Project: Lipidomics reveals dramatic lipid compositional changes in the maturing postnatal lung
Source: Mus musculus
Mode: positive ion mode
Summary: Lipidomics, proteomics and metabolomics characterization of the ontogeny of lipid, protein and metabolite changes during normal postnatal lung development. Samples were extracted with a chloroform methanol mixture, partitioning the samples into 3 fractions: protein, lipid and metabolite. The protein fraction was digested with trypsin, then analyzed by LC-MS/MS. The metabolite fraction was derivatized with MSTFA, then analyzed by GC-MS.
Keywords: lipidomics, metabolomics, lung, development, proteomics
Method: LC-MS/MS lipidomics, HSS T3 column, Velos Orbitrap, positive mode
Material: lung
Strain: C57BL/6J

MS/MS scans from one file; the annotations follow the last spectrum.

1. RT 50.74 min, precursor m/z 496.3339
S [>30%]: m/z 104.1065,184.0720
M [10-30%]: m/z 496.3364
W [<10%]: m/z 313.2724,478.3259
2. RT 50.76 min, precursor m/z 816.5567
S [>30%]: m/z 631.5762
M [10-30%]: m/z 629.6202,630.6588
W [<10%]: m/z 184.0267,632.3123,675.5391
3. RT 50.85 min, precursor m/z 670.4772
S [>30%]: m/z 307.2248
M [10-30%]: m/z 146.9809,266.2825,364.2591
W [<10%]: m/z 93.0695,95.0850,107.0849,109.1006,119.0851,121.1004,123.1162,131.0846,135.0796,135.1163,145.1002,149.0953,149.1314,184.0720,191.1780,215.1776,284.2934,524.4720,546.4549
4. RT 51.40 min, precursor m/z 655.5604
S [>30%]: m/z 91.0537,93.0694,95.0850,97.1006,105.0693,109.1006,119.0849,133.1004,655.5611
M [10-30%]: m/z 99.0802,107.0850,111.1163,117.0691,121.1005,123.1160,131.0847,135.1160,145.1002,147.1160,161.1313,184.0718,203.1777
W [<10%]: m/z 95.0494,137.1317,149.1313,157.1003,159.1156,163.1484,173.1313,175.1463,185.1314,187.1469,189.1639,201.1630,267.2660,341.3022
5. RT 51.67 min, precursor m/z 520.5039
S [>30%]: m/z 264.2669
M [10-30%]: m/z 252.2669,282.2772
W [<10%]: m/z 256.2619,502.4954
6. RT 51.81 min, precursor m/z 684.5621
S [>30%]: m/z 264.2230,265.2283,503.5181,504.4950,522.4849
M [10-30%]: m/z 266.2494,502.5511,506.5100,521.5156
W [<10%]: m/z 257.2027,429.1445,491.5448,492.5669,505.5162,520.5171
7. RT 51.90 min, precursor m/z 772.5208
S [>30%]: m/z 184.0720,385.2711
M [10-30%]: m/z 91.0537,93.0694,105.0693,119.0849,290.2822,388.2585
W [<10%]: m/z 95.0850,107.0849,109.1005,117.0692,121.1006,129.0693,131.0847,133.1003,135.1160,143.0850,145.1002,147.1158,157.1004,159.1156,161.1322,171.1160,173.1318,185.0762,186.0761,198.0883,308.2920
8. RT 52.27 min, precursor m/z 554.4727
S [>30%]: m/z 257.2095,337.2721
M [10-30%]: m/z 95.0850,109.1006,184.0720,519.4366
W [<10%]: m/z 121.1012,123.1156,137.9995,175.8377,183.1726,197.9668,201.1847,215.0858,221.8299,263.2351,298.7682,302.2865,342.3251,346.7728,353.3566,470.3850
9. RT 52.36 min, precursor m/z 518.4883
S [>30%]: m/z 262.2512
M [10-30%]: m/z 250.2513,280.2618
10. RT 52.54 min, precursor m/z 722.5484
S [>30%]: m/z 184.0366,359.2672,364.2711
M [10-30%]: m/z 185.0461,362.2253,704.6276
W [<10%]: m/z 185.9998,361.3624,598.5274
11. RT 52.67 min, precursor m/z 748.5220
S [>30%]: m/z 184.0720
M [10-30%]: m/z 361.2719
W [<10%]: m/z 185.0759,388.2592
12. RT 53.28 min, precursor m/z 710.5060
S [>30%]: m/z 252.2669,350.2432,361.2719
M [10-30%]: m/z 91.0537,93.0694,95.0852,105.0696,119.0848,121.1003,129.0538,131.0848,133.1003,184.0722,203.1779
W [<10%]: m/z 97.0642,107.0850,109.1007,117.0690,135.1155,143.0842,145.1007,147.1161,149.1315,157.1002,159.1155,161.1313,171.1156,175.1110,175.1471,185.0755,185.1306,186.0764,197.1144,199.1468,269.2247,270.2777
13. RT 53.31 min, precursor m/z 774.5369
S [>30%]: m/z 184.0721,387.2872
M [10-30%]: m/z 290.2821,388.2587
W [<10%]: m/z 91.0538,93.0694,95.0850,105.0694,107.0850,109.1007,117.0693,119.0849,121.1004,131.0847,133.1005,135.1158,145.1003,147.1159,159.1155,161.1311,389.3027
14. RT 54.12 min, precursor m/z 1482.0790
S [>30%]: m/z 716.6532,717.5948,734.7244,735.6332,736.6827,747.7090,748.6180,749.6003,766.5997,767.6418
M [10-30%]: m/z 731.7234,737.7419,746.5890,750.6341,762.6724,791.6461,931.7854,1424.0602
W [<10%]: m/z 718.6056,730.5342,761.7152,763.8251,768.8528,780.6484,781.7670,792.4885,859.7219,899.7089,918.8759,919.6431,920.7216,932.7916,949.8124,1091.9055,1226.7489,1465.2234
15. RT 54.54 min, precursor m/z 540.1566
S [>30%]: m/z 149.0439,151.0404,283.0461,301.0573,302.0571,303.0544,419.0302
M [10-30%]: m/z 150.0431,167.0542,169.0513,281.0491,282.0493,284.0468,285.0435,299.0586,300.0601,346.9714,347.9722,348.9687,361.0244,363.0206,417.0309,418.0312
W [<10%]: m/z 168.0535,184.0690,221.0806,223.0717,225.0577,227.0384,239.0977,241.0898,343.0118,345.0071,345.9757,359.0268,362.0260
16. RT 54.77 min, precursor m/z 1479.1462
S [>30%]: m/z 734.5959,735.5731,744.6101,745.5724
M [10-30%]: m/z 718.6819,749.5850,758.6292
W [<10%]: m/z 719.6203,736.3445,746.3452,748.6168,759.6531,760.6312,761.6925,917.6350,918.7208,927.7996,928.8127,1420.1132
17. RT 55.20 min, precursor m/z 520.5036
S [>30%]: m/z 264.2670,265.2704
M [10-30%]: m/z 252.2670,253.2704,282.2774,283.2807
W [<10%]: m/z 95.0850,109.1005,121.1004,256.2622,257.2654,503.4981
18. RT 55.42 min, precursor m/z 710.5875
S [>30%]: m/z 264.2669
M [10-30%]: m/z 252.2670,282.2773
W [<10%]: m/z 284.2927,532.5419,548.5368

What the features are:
1 (496.3339): lysophosphatidylcholine; LPC 16:0; C24H50NO7P; [M+H]+.
Peaks:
  496.3364 precursor
  478.3259 C24H49NO6P+ (H2O lost)
  184.0720 C5H15NO4P+
  104.1065 C5H14NO+
2 (816.5567): No confident match or formula.
3 (670.4772): Composition C37H69NO7P+; not identified further. Class: Glycerophospholipids. Confidence 1.00.
Peaks:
  364.2591 C18H39NO4P+
  307.2248 C19H31O3+
  266.2825 C18H36N+
  184.0720 C5H15NO4P+
  135.1163 C10H15+
  121.1004 C9H13+
  107.0849 C8H11+
  95.0850 C7H11+
  93.0695 C7H9+
4 (655.5604): Likely formula C43H76O5 ([M+H-H2O]+, ion C43H75O4+). Class: Glycerolipids. Confidence 0.97.
Peaks:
  655.5611 precursor
  341.3022 C21H41O3+
  267.2660 C18H35O+
  203.1777 C15H23+
  201.1630 C15H21+
  187.1469 C14H19+
  185.1314 C14H17+
  184.0718 C9H12O4+•
  175.1463 C13H19+
  173.1313 C13H17+
  161.1313 C12H17+
  159.1156 C12H15+
  157.1003 C12H13+
  149.1313 C11H17+
  147.1160 C11H15+
  145.1002 C11H13+
  137.1317 C10H17+
  135.1160 C10H15+
  133.1004 C10H13+
  131.0847 C10H11+
  123.1160 C9H15+
  121.1005 C9H13+
  119.0849 C9H11+
  117.0691 C9H9+
  111.1163 C8H15+
  109.1006 C8H13+
  107.0850 C8H11+
  105.0693 C8H9+
  99.0802 C6H11O+
  97.1006 C7H13+
  95.0850 C7H11+
  95.0494 C6H7O+
  93.0694 C7H9+
  91.0537 C7H7+
5 (520.5039): Cer 18:1;O2/16:0, C34H67NO3, [M+H-H2O]+; ceramide by its class-specific fragments.
Peaks:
  282.2772 C18H36NO+
  264.2669 C18H34N+
  252.2669 C17H34N+
6 (684.5621): No annotation.
7 (772.5208): Composition C45H75NO7P+; not identified further. Class: Glycerophospholipids. Confidence 0.99.
Peaks:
  388.2585 C20H39NO4P+
  385.2711 C25H37O3+
  290.2822 C20H36N+
  184.0720 C5H15NO4P+
  161.1322 C12H17+
  159.1156 C12H15+
  147.1158 C11H15+
  145.1002 C11H13+
  133.1003 C10H13+
  131.0847 C10H11+
  121.1006 C9H13+
  119.0849 C9H11+
  117.0692 C9H9+
  109.1005 C8H13+
  107.0849 C8H11+
  105.0693 C8H9+
  95.0850 C7H11+
  93.0694 C7H9+
  91.0537 C7H7+
8 (554.4727): diacylglycerol; DG 12:0_18:2; C33H60O5; [M+NH4]+.
Peaks:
  519.4366 C33H59O4+ (H2O + NH3 lost)
  337.2721 C21H37O3+
  263.2351 C18H31O+
  257.2095 C15H29O3+
  201.1847 C12H25O2+
  183.1726 C12H23O+
  123.1156 C9H15+
  121.1012 C9H13+
  109.1006 C8H13+
  95.0850 C7H11+
9 (518.4883): Composition C34H64NO2+; not identified further. Confidence 1.00.
Peaks:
  280.2618 C18H34NO+
  262.2512 C18H32N+
  250.2513 C17H32N+
10 (722.5484): No confident match or formula.
11 (748.5220): Ion formula probably C43H75NO7P+. Class: Glycerophospholipids. Confidence 0.86.
Peaks:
  388.2592 C20H39NO4P+
  361.2719 C23H37O3+
  184.0720 C5H15NO4P+
12 (710.5060): Composition C40H73NO7P+; not identified further. Class: Glycerophospholipids. Confidence 1.00.
Peaks:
  361.2719 C23H37O3+
  350.2432 C17H37NO4P+
  269.2247 C20H29+
  252.2669 C17H34N+
  203.1779 C15H23+
  199.1468 C15H19+
  185.1306 C14H17+
  184.0722 C5H15NO4P+
  175.1471 C13H19+
  171.1156 C13H15+
  161.1313 C12H17+
  159.1155 C12H15+
  157.1002 C12H13+
  147.1161 C11H15+
  145.1007 C11H13+
  133.1003 C10H13+
  131.0848 C10H11+
  129.0538 C6H9O3+
  121.1003 C9H13+
  119.0848 C9H11+
  117.0690 C9H9+
  109.1007 C8H13+
  107.0850 C8H11+
  105.0696 C8H9+
  97.0642 C6H9O+
  95.0852 C7H11+
  93.0694 C7H9+
  91.0537 C7H7+
13 (774.5369): Composition C45H77NO7P+; not identified further. Class: Glycerophospholipids.
Peaks:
  388.2587 C20H39NO4P+
  387.2872 C25H39O3+
  290.2821 C20H36N+
  184.0721 C5H15NO4P+
  133.1005 C10H13+
  131.0847 C10H11+
  121.1004 C9H13+
  119.0849 C9H11+
  107.0850 C8H11+
  105.0694 C8H9+
  95.0850 C7H11+
  93.0694 C7H9+
  91.0538 C7H7+
14 (1482.0790): Not annotated.
15 (540.1566): No annotation.
16 (1479.1462): Unknown.
17 (520.5036): Fragments are those of a ceramide. Mass fits Cer 18:1;O2/16:0, C34H67NO3, as [M+H-H2O]+.
Peaks:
  282.2774 C18H36NO+
  264.2670 C18H34N+
  252.2670 C17H34N+
  95.0850 C7H11+
18 (710.5875): Likely formula C42H81NO8 ([M+H-H2O]+, ion C42H80NO7+). Confidence 0.99.
Peaks:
  282.2773 C18H36NO+
  264.2669 C18H34N+
  252.2670 C17H34N+
